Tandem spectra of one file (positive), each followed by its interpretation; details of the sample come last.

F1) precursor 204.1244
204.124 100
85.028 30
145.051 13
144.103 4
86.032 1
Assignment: Composition C9H18NO4+; not identified further. (p = 1.00). tR 18 s.
Assigned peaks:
  204.124 precursor
  145.051 C6H9O4+ (C3H9N lost)
  144.103 C7H14NO2+ (C2H4O2 lost)
  85.028 C4H5O2+

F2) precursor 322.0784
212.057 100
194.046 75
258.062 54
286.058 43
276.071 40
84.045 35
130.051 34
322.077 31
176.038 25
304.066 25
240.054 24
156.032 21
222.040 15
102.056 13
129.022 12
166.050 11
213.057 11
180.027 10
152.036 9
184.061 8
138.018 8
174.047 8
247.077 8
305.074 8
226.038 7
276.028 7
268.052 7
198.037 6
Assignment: C11H16NO10+; most likely C11H15NO10 as [M+H]+. No structure assigned. (p = 0.96). tR 25 s.
Possible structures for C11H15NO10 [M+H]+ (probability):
  O=C(O)CCC(NC(=O)CC(O)(CC(=O)O)C(=O)O)C(=O)O (0.37)
  O=C(O)CCC(NC(=O)C(O)(CC(=O)O)CC(=O)O)C(=O)O (0.11)
  NC(CCC(=O)O)C(=O)OC(CC(=O)O)(CC(=O)O)C(=O)O (0.06)
  something else (0.46)
Assigned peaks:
  322.077 precursor
  304.066 C11H14NO9+ (H2O lost)
  286.058 C11H12NO8+ (2 H2O lost)
  276.071 C10H14NO8+ (CH2O2 lost)
  258.062 C10H12NO7+ (CH2O2 + H2O lost)
  240.054 C10H10NO6+ (CH6O4 lost)
  226.038 C9H8NO6+ (C2H8O4 lost)
  222.040 C10H8NO5+
  212.057 C9H10NO5+
  194.046 C9H8NO4+
  184.061 C8H10NO4+
  166.050 C8H8NO3+
  152.036 C7H6NO3+
  138.018 C6H4NO3+
  130.051 C5H8NO3+
  102.056 C4H8NO2+
  84.045 C4H6NO+

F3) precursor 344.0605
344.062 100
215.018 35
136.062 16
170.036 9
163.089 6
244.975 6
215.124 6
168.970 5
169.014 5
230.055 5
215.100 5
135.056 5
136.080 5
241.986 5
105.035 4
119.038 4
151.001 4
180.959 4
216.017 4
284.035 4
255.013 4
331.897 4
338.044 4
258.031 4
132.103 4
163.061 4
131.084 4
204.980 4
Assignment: C11H15NNaO10+; most likely C11H15NO10 as [M+Na]+. No structure assigned. Another ion of the same compound would help confirm this. (p = 0.91). tR 27 s.
Assigned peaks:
  344.062 precursor
  216.017 C7H6NO7+
  215.018 C6H8NaO7+
  180.959 CH2NaO9+
  169.014 C7H5O5+
  163.061 C6H11O5+
  151.001 C5H4NaO4+
  136.062 C4H10NO4+
  105.035 C7H5O+

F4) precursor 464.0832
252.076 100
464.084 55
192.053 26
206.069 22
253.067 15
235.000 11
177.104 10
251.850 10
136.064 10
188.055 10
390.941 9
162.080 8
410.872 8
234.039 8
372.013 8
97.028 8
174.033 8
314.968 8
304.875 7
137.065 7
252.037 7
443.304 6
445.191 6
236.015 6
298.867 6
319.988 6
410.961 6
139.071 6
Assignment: [M+H]+ of C14H18N5O11P: N(6)-(1,2-dicarboxyethyl)-AMP, O=C(O)CC(Nc1ncnc2c1ncn2C1OC(COP(=O)(O)O)C(O)C1O)C(=O)O. (p = 0.98). tR 44 s.
Possible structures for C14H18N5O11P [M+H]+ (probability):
  N(6)-(1,2-dicarboxyethyl)-AMP, O=C(O)CC(Nc1ncnc2c1ncn2C1OC(COP(=O)(O)O)C(O)C1O)C(=O)O (0.98)
  something else (0.02)
Assigned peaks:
  464.084 precursor
  139.071 C3H11N2O4+
  97.028 C5H5O2+

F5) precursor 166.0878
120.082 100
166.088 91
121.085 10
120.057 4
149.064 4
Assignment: Neutral formula C9H11NO2 ([M+H]+); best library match Phenylalanine, SMILES NC(Cc1ccccc1)C(=O)O. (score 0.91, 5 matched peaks). tR 47 s.
Assigned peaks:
  166.088 precursor
  120.082 C8H10N+ (CH2O2 lost)

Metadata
Source: Mus musculus
MS platform: Bruker impact HD (Q-TOF)
This injection: time: embryonic day 17.5; material: fetal brain
Title: Maternal and fetal metabolites during MIA (mouse) Streptomycin/control E17.5
